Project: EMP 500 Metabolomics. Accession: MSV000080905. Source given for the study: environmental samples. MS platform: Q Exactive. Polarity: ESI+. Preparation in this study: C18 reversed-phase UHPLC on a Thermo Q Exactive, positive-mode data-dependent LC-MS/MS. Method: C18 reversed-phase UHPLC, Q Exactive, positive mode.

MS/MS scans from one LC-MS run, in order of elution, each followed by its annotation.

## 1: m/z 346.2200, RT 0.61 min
large (33-100%): 102.0914 [C5H12NO+] 346.2224 [precursor]. medium (8-33%): 123.1170 [C9H15+]. small (0-8%): 62.0604 80.9479 81.0701 82.9910 84.0809 97.9912 116.0023 128.1073 145.0500 157.0841 164.9207 184.1702 191.0591 229.0341 319.7541.
Interpretation: C17H32NO6+; most likely C17H31NO6 as [M+H]+. No structure assigned. (p = 0.97).
Structure candidates for C17H31NO6 [M+H]+, most likely first: 0.16 CC1(C)CC(OC(=O)CCC(=O)OCCO)CC(C)(C)N1CCO (in silico); 0.05 CC1(C)CC(OCCOC(=O)CCC(=O)O)CC(C)(C)N1CCO (in silico); 0.79 something else

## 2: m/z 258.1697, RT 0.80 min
large (33-100%): 58.0656 [C3H8N+] 258.1700 [precursor]. medium (8-33%): 123.1169 [C9H15+]. small (0-8%): 74.0762 81.0701 [C6H9+] 84.0810 84.9597 140.1434 [C9H18N+] 151.9764 156.7990 167.9744 171.9809 216.9516 217.2208 217.9870 234.9610 235.9978.
Interpretation: C13H24NO4+; most likely C13H23NO4 as [M+H]+. No structure assigned. (p = 0.98).
Structure candidates for C13H23NO4 [M+H]+, most likely first: 0.39 4-oxo-4-(2,2,6,6-tetramethylpiperidin-4-yl)oxybutanoic acid, CC1(C)CC(OC(=O)CCC(=O)O)CC(C)(C)N1; 0.07 COC(=O)CC(=O)OC1CC(C)(C)NC(C)(C)C1; 0.54 something else

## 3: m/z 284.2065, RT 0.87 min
large (33-100%): 89.0597 [C4H9O2+] 133.0860 [C6H13O3+] 239.1489 [C10H23O6+ (C2H7N lost)]. medium (8-33%): 177.1124 225.0055. small (0-8%): 73.0286 [C3H5O2+] 80.9480 107.0707 [C4H11O3+] 107.8790 164.9206 256.8346 261.0055.
Interpretation: C12H30NO6+; most likely C12H26O6 as [M+NH4]+. No structure assigned. (p = 0.91).
Structure candidates for C12H26O6 [M+NH4]+, most likely first: 0.54 3,6,9,12,15-Pentaoxaheptadecan-1-ol, CCOCCOCCOCCOCCOCCO; 0.46 something else

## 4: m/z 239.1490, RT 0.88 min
large (33-100%): 89.0599 [C4H9O2+] 133.0860 [C6H13O3+]. medium (8-33%): 84.9599 195.1230 [C8H19O5+ (C2H4O lost)] 216.0548 234.9616. small (0-8%): 68.0854 73.0286 102.9703 116.0601 131.1496 149.9387 151.0960 216.9008 216.9511 239.1504 [precursor].
Interpretation: The ion is C10H23O6+. May be an in-source fragment. (p = 1.00)

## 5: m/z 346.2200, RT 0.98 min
large (33-100%): 102.0915 [C5H12NO+] 346.2225 [precursor]. medium (8-33%): 80.9481 123.1169 [C9H15+]. small (0-8%): 62.0605 [C2H8NO+] 81.0702 82.9454 84.0809 97.9915 103.0289 103.0946 115.9350 116.0023 128.1069 145.0498 208.0839.
Interpretation: C17H32NO6+; most likely C17H31NO6 as [M+H]+. No structure assigned. (p = 0.98).
Structure candidates for C17H31NO6 [M+H]+, most likely first: 0.16 CC1(C)CC(OC(=O)CCC(=O)OCCO)CC(C)(C)N1CCO (in silico); 0.05 CC1(C)CC(OCCOC(=O)CCC(=O)O)CC(C)(C)N1CCO (in silico); 0.79 something else

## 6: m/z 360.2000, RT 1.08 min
large (33-100%): 102.0914 [C5H12NO+] 360.2017 [precursor]. medium (8-33%): 123.1169 [C9H15+]. small (0-8%): 61.9332 62.0605 80.9480 81.0700 84.0808 95.8547 98.0999 103.0946 128.1071 265.7835.
Interpretation: C17H30NO7+; most likely C17H29NO7 as [M+H]+. No structure assigned. (p = 0.92).
Structure candidates for C17H29NO7 [M+H]+, most likely first: 0.13 CC1(C)CC(OC(=O)CC(CC(=O)O)C(=O)O)CC(C)(C)N1CCO (in silico); 0.87 something else

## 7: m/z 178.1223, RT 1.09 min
large (33-100%): 119.0493 [C8H7O+ (C3H9N lost)] 178.1226 [precursor]. medium (8-33%): 58.0655 [C3H8N+] 73.0288 91.0542 [C7H7+ (C4H9NO lost)] 133.0677 136.0734. small (0-8%): 56.9653 64.0159 81.0701 [C6H9+ (C5H7NO lost)] 88.0216 90.9478 113.9640 128.9511 147.0440 155.9334 172.9416.
Interpretation: The ion is C11H16NO+. (p = 1.00).
Structure candidates for C11H16NO [M]+, most likely first: 0.40 trimethyl(phenacyl)azanium, C[N+](C)(C)CC(=O)c1ccccc1; 0.14 (2-formylphenyl)methyl-trimethylazanium, C[N+](C)(C)Cc1ccccc1C=O; 0.10 (3-formylphenyl)methyl-trimethylazanium, C[N+](C)(C)Cc1cccc(C=O)c1; 0.03 (4-formylphenyl)methyl-trimethylazanium, C[N+](C)(C)Cc1ccc(C=O)cc1; 0.33 something else

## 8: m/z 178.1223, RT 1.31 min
large (33-100%): 119.0492 [C8H7O+ (C3H9N lost)] 178.1227 [precursor]. medium (8-33%): 58.0657 [C3H8N+] 73.0289 88.0215 91.0542 [C7H7+ (C4H9NO lost)] 133.0682. small (0-8%): 56.0244 56.9653 64.0161 84.9597 128.9505 129.9532 131.9738 146.9613 147.0442 155.9336 172.9426.
Interpretation: The ion is C11H16NO+. (p = 1.00).
Structure candidates for C11H16NO [M]+, most likely first: 0.40 trimethyl(phenacyl)azanium, C[N+](C)(C)CC(=O)c1ccccc1; 0.14 (2-formylphenyl)methyl-trimethylazanium, C[N+](C)(C)Cc1ccccc1C=O; 0.10 (3-formylphenyl)methyl-trimethylazanium, C[N+](C)(C)Cc1cccc(C=O)c1; 0.03 (4-formylphenyl)methyl-trimethylazanium, C[N+](C)(C)Cc1ccc(C=O)cc1; 0.33 something else

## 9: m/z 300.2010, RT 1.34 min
large (33-100%): 89.0598 [C4H9O2+ from *CCOCCO] 133.0861 [C6H13O3+ from *CCOCCOCCO]. medium (8-33%): 177.1123 283.1745 [C12H27O7+ (NH3 lost)]. small (0-8%): 80.9484 96.0284 102.0914 232.7904 265.0359.
Interpretation: C12H26O7, seen as [M+NH4]+; assigned to Hexaethylene glycol, OCCOCCOCCOCCOCCOCCO. (p = 0.93).
Structure candidates for C12H26O7 [M+NH4]+, most likely first: 0.93 Hexaethylene glycol, OCCOCCOCCOCCOCCOCCO; 0.07 something else

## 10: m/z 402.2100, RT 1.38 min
large (33-100%): 123.1169 [C9H15+] 145.0495 [C6H9O4+] 202.1075 [C9H16NO4+] 402.2121 [precursor]. medium (8-33%): 80.9480. small (0-8%): 75.9410 81.0700 [C6H9+] 82.9455 203.1109 229.8384.
Interpretation: C19H32NO8+; most likely C19H31NO8 as [M+H]+. No structure assigned. (p = 0.96).
Structure candidates for C19H31NO8 [M+H]+, most likely first: 0.22 CC1(C)CC(OC(=O)CCC(=O)O)CC(C)(C)N1CCOC(=O)CCC(=O)O (in silico); 0.78 something else

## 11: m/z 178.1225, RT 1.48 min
large (33-100%): 119.0492 [C8H7O+ (C3H9N lost)] 178.1226 [precursor]. medium (8-33%): 58.0656 [C3H8N+] 73.0288 88.0216 91.0541 [C7H7+ (C4H9NO lost)]. small (0-8%): 55.0182 56.9654 89.0599 96.9380 111.9423 128.9505 136.8832 146.9608 147.0443 147.9623 172.1817 172.9423.
Interpretation: The ion is C11H16NO+. (p = 1.00).
Structure candidates for C11H16NO [M]+, most likely first: 0.40 trimethyl(phenacyl)azanium, C[N+](C)(C)CC(=O)c1ccccc1; 0.14 (2-formylphenyl)methyl-trimethylazanium, C[N+](C)(C)Cc1ccccc1C=O; 0.10 (3-formylphenyl)methyl-trimethylazanium, C[N+](C)(C)Cc1cccc(C=O)c1; 0.03 (4-formylphenyl)methyl-trimethylazanium, C[N+](C)(C)Cc1ccc(C=O)cc1; 0.33 something else

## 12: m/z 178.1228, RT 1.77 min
large (33-100%): 119.0492 [C8H7O+ (C3H9N lost)] 178.1227 [precursor]. medium (8-33%): 58.0656 [C3H8N+] 73.0287 88.0216 91.0544 [C7H7+ (C4H9NO lost)]. small (0-8%): 56.9651 59.0496 [C3H7O+] 84.9599 105.0698 147.0446 155.9747 172.9413 172.9545.
Interpretation: The ion is C11H16NO+. (p = 1.00).
Structure candidates for C11H16NO [M]+, most likely first: 0.40 trimethyl(phenacyl)azanium, C[N+](C)(C)CC(=O)c1ccccc1; 0.14 (2-formylphenyl)methyl-trimethylazanium, C[N+](C)(C)Cc1ccccc1C=O; 0.10 (3-formylphenyl)methyl-trimethylazanium, C[N+](C)(C)Cc1cccc(C=O)c1; 0.03 (4-formylphenyl)methyl-trimethylazanium, C[N+](C)(C)Cc1ccc(C=O)cc1; 0.33 something else

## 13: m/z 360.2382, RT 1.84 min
large (33-100%): 102.0914 [C5H12NO+] 146.1176 [C7H16NO2+] 360.2383 [precursor]. medium (8-33%): 62.0604 [C2H8NO+] 81.0701 [C6H9+] 106.0863 [C4H12NO2+] 123.1168 [C9H15+] 159.0652 [C7H11O4+]. small (0-8%): 80.9480 84.0808 [C5H10N+] 99.0439 [C5H7O2+] 103.0945 115.0388 [C5H7O3+] 128.1074 147.1212 160.0682 172.1334 184.1703.
Interpretation: C18H34NO6+; most likely C18H33NO6 as [M+H]+. No structure assigned. (p = 0.99).
Structure candidates for C18H33NO6 [M+H]+, most likely first: 0.04 COC(=O)CCC(=O)OC1CC(C)(C)N(OCC(C)(C)O)C(C)(C)C1; 0.03 CC(C)(O)CON1C(C)(C)CC(OC(=O)CCCC(=O)O)CC1(C)C; 0.03 CC1(C)CC(O)CC(C)(C)N1CCOCCOC(=O)CCCC(=O)O (in silico); 0.90 something else

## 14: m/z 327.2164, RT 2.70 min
large (33-100%): 89.0598 291.1966 [C18H27O3+ (2 H2O lost)]. medium (8-33%): 71.0860 [C5H11+] 79.0546 [C6H7+] 81.0701 [C6H9+] 85.1014 [C6H13+] 95.0859 [C7H11+] 99.0807 [C6H11O+] 107.0858 [C8H11+] 119.0854 [C9H11+] 131.0859 [C10H11+] 135.0805 [C9H11O+] 165.1277 [C11H17O+] 175.1120 [C12H15O+] 177.0914 [C11H13O2+] 245.1896 [C17H25O+ (CH6O4 lost)] 273.1844 [C18H25O2+ (3 H2O lost)] 309.2066 [C18H29O4+ (H2O lost)].
Interpretation: The ion is C18H31O5+. (p = 0.97)

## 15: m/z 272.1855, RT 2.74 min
large (33-100%): 100.0393 [C4H6NO2+] 115.0391 [C5H7O3+] 123.1169 [C9H15+] 132.0657 [C5H10NO3+]. medium (8-33%): 58.0656 [C3H8N+] 81.0702 [C6H9+] 172.0972 [C8H14NO3+] 216.1236 [C10H18NO4+ (C4H8 lost)]. small (0-8%): 57.0704 [C4H9+] 67.0547 84.0808 [C5H10N+] 84.9598 87.0443 95.0857 184.0970 [C9H14NO3+ (C5H12O lost)] 230.1398 254.1748 272.1841 [precursor].
Interpretation: C14H26NO4+; most likely C14H25NO4 as [M+H]+. No structure assigned. (p = 0.99).
Structure candidates for C14H25NO4 [M+H]+, most likely first: 0.18 COC(=O)CCC(=O)N1C(C)(C)CC(O)CC1(C)C (in silico); 0.03 COC(=O)CCC(=O)OC1CC(C)(C)NC(C)(C)C1; 0.79 something else

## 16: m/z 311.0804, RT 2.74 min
large (33-100%): 156.0114 [C6H6NO2S+ from *S(=O)(=O)c1ccc(N)cc1] 156.0769 [C6H10N3O2+ from *Nc1cc(OC)nc(OC)n1] 311.0804 [precursor]. medium (8-33%): 92.0496 [C6H6N+ from *c1ccc(N)cc1] 108.0444 [C6H6NO+] 218.0242 [C6H8N3O4S+ from *S(=O)(=O)Nc1cc(OC)nc(OC)n1] 245.1028 [C12H13N4O2+ (H2O2S lost)]. small (0-8%): 68.0499 73.0284 80.9480 85.0285 89.0599 95.0856 110.0603 [C6H8NO+] 123.0416 133.1006 137.0585 155.0694.
Interpretation: Level 2: Sulfadimethoxine | C12H14N4O4S | [M+H]+ | O(C)c1nc(NS(=O)(=O)c2ccc(N)cc2)cc(OC)n1 Stereochemistry is not determined.

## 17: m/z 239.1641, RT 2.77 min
large (33-100%): 89.0596 123.0807 [C8H11O+] 193.1589 [C13H21O+ (CH2O2 lost)] 221.1536 [C14H21O2+ (H2O lost)] 239.1644 [precursor]. medium (8-33%): 67.0547 [C5H7+] 81.0702 [C6H9+] 95.0855 [C7H11+] 97.0649 [C6H9O+] 99.0809 [C6H11O+] 109.1013 [C8H13+] 113.0599 [C6H9O2+] 119.0857 [C9H11+] 121.1015 [C9H13+] 133.0859 133.1015 [C10H13+] 161.1329 203.1430 [C14H19O+ (2 H2O lost)].
Interpretation: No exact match. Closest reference: 5-(6-Methyl-6-hydroxyheptyl)furan-2(5H)-one, CC(C)(O)CCCCCC1C=CC(=O)O1 ([M+H-H2O]+ 195.1380), shifted by +44.0262 (+C2H4O). Ion formula C14H23O3+. The formula is firmer than the structure.

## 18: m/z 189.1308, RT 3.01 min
large (33-100%): 77.0058 [C2H5OS+] 189.1308 [precursor]. medium (8-33%): 55.0547 [C4H7+] 69.0702 [C5H9+] 83.0857 [C6H11+] 97.1012 [C7H13+ (C3H8OS lost)]. small (0-8%): 57.0703 [C4H9+] 62.9903 [CH3OS+] 71.0858 [C5H11+] 73.0109 [C3H5S+] 81.0700 [C6H9+] 87.0263 [C4H7S+] 91.0213 [C3H7OS+ (C7H14 lost)] 95.0855 [C7H11+ (C3H10OS lost)] 101.0420 [C5H9S+ (C5H12O lost)] 105.0369 [C4H9OS+ (C6H12 lost)] 115.0575 [C6H11S+ (C4H10O lost)] 119.0526 [C5H11OS+ (C5H10 lost)].
Interpretation: C10H21OS+; most likely C10H20OS as [M+H]+. No structure assigned. (p = 0.91)

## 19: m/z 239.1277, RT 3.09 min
large (33-100%): 59.0496 [C3H7O+] 105.0335 [C7H5O+] 163.0754 [C10H11O2+ (C3H8O2 lost)]. small (0-8%): 57.0340 [C3H5O+] 60.0529 89.0598 95.0492 106.0369 117.0911 [C6H13O2+] 123.0438 133.0861 164.0787.
Interpretation: C13H19O4+; most likely C13H18O4 as [M+H]+. No structure assigned. (p = 0.98).
Structure candidates for C13H18O4 [M+H]+, most likely first: 0.14 2-[2-(2-methoxyethoxy)ethoxy]-1-phenylethanone, COCCOCCOCC(=O)c1ccccc1; 0.09 1-(2-hydroxypropoxy)propan-2-yl benzoate, CC(O)COCC(C)OC(=O)c1ccccc1; 0.77 something else

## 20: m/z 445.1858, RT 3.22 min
large (33-100%): 119.0856 [C9H11+]. medium (8-33%): 69.0338 [C4H5O+] 133.0647 [C9H9O+] 149.0599 [C9H9O2+]. small (0-8%): 56.0141 74.1009 80.9482 83.0491 93.0707 107.0858 111.0440 120.0891 129.0547 134.0684 135.0812 [C9H11O+] 147.0653 [C6H11O4+] 165.0551 306.9419.
Interpretation: The ion is C24H29O8+. (p = 0.99)

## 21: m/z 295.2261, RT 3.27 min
large (33-100%): 81.0701 [C6H9+] 123.1168 [C9H15+] 277.2162 [C18H29O2+ (H2O lost)] 295.2256 [precursor]. medium (8-33%): 55.0547 [C4H7+] 67.0546 [C5H7+] 71.0859 [C5H11+] 93.0700 [C7H9+] 95.0856 [C7H11+] 99.0805 [C6H11O+] 102.0916 107.0856 [C8H11+] 109.1011 [C8H13+] 121.1013 [C9H13+] 123.0804 [C8H11O+] 135.1167 [C10H15+] 151.1119 [C10H15O+] 202.1077.
Interpretation: The ion is C18H31O3+. (p = 1.00)

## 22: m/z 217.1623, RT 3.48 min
large (33-100%): 217.1623 [precursor]. medium (8-33%): 57.0704 [C4H9+] 69.0702 [C5H9+] 71.0859 [C5H11+] 77.0058 [C2H5OS+] 83.0857 [C6H11+] 85.1014 [C6H13+] 91.0213 [C3H7OS+] 97.1015 [C7H13+] 111.1168 [C8H15+]. small (0-8%): 55.0548 [C4H7+] 105.0368 [C4H9OS+] 119.0526 [C5H11OS+ (C7H14 lost)] 134.8865 153.9370 155.0702 161.0968 173.0805.
Interpretation: C12H25OS+; most likely C12H24OS as [M+H]+. No structure assigned. (p = 0.92).
Structure candidates for C12H24OS [M+H]+, most likely first: 0.10 CCCCCCCCCCCC=S=O (in silico); 0.90 something else

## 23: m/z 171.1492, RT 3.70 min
large (33-100%): 72.0447 [C3H6NO+ (C6H13N lost)] 88.9527 89.0710 [C3H9N2O+ (C6H10 lost)] 100.1121 [C6H14N+ (C3H5NO lost)] 142.1467 148.9772 171.1493 [precursor]. medium (8-33%): 69.0705 [C5H9+] 83.0857 [C6H11+ (C3H8N2O lost)] 113.1077 [C6H13N2+ (C3H6O lost)] 125.9613 130.0612 130.9663 147.9453. small (0-8%): 55.0549 [C4H7+] 72.0814 [C4H10N+ (C5H9NO lost)] 97.0080 106.9635.
Interpretation: C9H19N2O+; most likely C9H18N2O as [M+H]+. No structure assigned. (p = 0.90).
Structure candidates for C9H18N2O [M+H]+, most likely first: 0.33 3-Cyclohexyl-1,1-dimethylurea, CN(C)C(=O)NC1CCCCC1; 0.04 1-Cyclohexyl-3-ethylurea, CCNC(=O)NC1CCCCC1; 0.63 something else

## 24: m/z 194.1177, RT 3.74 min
large (33-100%): 135.0441 [C8H7O2+ (C3H9N lost)] 194.1176 [precursor]. medium (8-33%): 58.0656 [C3H8N+]. small (0-8%): 89.0598 95.0855 107.0490 [C7H7O+ (C4H9NO lost)] 136.0475.
Interpretation: C11H16NO2+; most likely C11H16NO2 as [M]+. No structure assigned. (p = 0.88).
Structure candidates for C11H16NO2 [M]+, most likely first: 0.57 (4-carboxyphenyl)methyl-trimethylazanium, C[N+](C)(C)Cc1ccc(C(=O)O)cc1; 0.06 (3-carboxyphenyl)methyl-trimethylazanium, C[N+](C)(C)Cc1cccc(C(=O)O)c1; 0.37 something else

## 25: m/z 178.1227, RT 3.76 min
large (33-100%): 119.0493 [C8H7O+ (C3H9N lost)] 178.1225 [precursor]. medium (8-33%): 58.0656 [C3H8N+] 73.0287 88.0216 91.0542 [C7H7+ (C4H9NO lost)]. small (0-8%): 57.0338 [C3H5O+] 63.9333 81.0700 [C6H9+ (C5H7NO lost)] 118.0863 137.1067 149.0233 151.0747 155.9750.
Interpretation: The ion is C11H16NO+. (p = 1.00).
Structure candidates for C11H16NO [M]+, most likely first: 0.40 trimethyl(phenacyl)azanium, C[N+](C)(C)CC(=O)c1ccccc1; 0.14 (2-formylphenyl)methyl-trimethylazanium, C[N+](C)(C)Cc1ccccc1C=O; 0.10 (3-formylphenyl)methyl-trimethylazanium, C[N+](C)(C)Cc1cccc(C=O)c1; 0.03 (4-formylphenyl)methyl-trimethylazanium, C[N+](C)(C)Cc1ccc(C=O)cc1; 0.33 something else

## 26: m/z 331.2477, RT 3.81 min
large (33-100%): 81.0700 [C6H9+] 95.0854 [C7H11+] 109.1013 [C8H13+] 249.2210 [C17H29O+ (CH6O4 lost)] 277.2161 [C18H29O2+ (3 H2O lost)] 295.2268 [C18H31O3+ (2 H2O lost)]. medium (8-33%): 57.0705 [C4H9+] 67.0548 [C5H7+] 93.0704 [C7H9+] 97.0652 [C6H9O+] 107.0859 [C8H11+] 113.0603 [C6H9O2+] 123.1171 [C9H15+] 125.0601 [C7H9O2+] 133.1013 [C10H13+] 135.1175 [C10H15+] 147.1172 [C11H15+] 231.2123.
Interpretation: C18H35O5+; most likely C18H34O5 as [M+H]+. No structure assigned. (p = 0.99)

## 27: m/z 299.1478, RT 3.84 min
large (33-100%): 69.0338 [C4H5O+] 107.0856 [C8H11+] 129.0546 [C6H9O3+] 135.0805 [C9H11O+]. medium (8-33%): 83.0493 [C5H7O+] 85.0285 [C4H5O2+] 87.0442 [C4H7O2+] 111.0441 [C6H7O2+] 147.0652 [C6H11O4+] 165.0759 [C6H13O5+]. small (0-8%): 55.0548 [C4H7+] 57.0340 [C3H5O+] 61.0288 [C2H5O2+] 71.0495 [C4H7O+] 99.0441 [C5H7O2+] 103.0390 [C4H7O3+] 119.0856 [C9H11+] 136.0840.
Interpretation: C15H23O6+; most likely C15H22O6 as [M+H]+. No structure assigned. (p = 0.98).
Structure candidates for C15H22O6 [M+H]+, most likely first: 0.14 Cc1ccc(C2OCC(O)C(C(O)C(O)CO)O2)cc1C; 0.11 Cc1ccc(C2OC(CO)C(O)C(C(O)CO)O2)cc1C; 0.05 Cc1ccc(C2OCC(O)C(C(O)C(O)CO)O2)c(C)c1; 0.70 something else

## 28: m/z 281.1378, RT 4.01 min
large (33-100%): 69.0338 [C4H5O+] 107.0856 [C8H11+] 135.0805 [C9H11O+]. medium (8-33%): 57.0340 [C3H5O+] 83.0492 [C5H7O+] 85.0285 [C4H5O2+] 111.0442 [C6H7O2+] 119.0856 [C9H11+] 133.0649 [C9H9O+]. small (0-8%): 61.0289 [C2H5O2+] 81.0337 [C5H5O+] 91.0392 [C3H7O3+] 95.0854 [C7H11+] 123.1170 [C9H15+] 129.0546 [C6H9O3+] 135.1170 [C10H15+] 136.0843 147.0648 [C6H11O4+].
Interpretation: The ion is C15H21O5+. (p = 1.00).
Structure candidates for C15H22O6 [M+H-H2O]+, most likely first: 0.27 Cc1ccc(C2OC(CO)C(O)C(C(O)CO)O2)cc1C; 0.09 Cc1ccc(C2OCC(O)C(C(O)C(O)CO)O2)cc1C; 0.07 Cc1ccc(C2OCC(O)C(C(O)C(O)CO)O2)c(C)c1; 0.57 something else

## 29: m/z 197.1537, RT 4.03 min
large (33-100%): 57.0704 [C4H9+] 141.0910 [C8H13O2+ (C4H8 lost)] 197.1536 [precursor]. medium (8-33%): 74.9311 133.9679 151.9785. small (0-8%): 80.9481 81.0702 83.0491 [C5H7O+] 95.0857 [C7H11+] 109.1012 113.0598 115.9570 123.0806 127.0754 [C7H11O2+ (C5H10 lost)] 142.0945 151.1483 179.1435.
Interpretation: C12H21O2+; most likely C12H20O2 as [M+H]+. No structure assigned. (p = 0.90)
